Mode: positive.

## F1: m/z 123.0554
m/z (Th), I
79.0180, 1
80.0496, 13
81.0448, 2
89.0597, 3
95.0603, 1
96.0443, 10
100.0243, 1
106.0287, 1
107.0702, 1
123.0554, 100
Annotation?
Composition C6H7N2O+; not identified further. Observed at 18 s.
Peaks:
m/z 79.0180 C5H3O+ (loss of CH4N2)
m/z 80.0496 C5H6N+ (loss of HNCO)
m/z 81.0448 C4H5N2+ (loss of C2H2O)
m/z 95.0603 C5H7N2+ (loss of CO)
m/z 96.0443 C5H6NO+ (loss of HCN)
m/z 106.0287 C6H4NO+ (loss of NH3)
m/z 123.0554 C6H7N2O+ (precursor)

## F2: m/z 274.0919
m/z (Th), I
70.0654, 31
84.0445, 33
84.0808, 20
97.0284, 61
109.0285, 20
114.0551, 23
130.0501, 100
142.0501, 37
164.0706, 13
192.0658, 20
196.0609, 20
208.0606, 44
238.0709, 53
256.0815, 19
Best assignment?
Best ion formula, uncertain: C11H16NO7+. Observed at 19 s.
Peaks:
m/z 70.0654 C4H8N+
m/z 84.0445 C4H6NO+
m/z 84.0808 C5H10N+
m/z 97.0284 C5H5O2+
m/z 109.0285 C6H5O2+
m/z 114.0551 C5H8NO2+
m/z 130.0501 C5H8NO3+
m/z 142.0501 C6H8NO3+
m/z 164.0706 C9H10NO2+
m/z 192.0658 C10H10NO3+ (loss of CH6O4)
m/z 196.0609 C9H10NO4+ (loss of C2H6O3)
m/z 208.0606 C10H10NO4+ (loss of CH6O3)
m/z 238.0709 C11H12NO5+ (loss of 2 H2O)
m/z 256.0815 C11H14NO6+ (loss of H2O)

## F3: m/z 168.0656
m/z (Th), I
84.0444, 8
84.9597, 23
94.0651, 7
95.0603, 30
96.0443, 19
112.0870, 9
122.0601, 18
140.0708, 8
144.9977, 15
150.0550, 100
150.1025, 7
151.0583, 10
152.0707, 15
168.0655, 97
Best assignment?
Composition C8H10NO3+; not identified further. Observed at 19 s.
Peaks:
m/z 84.0444 C4H6NO+ (loss of C4H4O2)
m/z 94.0651 C6H8N+ (loss of C2H2O3)
m/z 96.0443 C5H6NO+ (loss of C3H4O2)
m/z 122.0601 C7H8NO+ (loss of CH2O2)
m/z 140.0708 C7H10NO2+ (loss of CO)
m/z 150.0550 C8H8NO2+ (loss of H2O)
m/z 168.0655 C8H10NO3+ (precursor)

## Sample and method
Sample origin: Homo sapiens
Instrument: Q Exactive
Clinical group: schizophrenia
Material: stool
Method: positive mode, Q Exactive
Data set: Schizophrenia and aging study
Keywords: Metabolomics, Stool, LC/MS
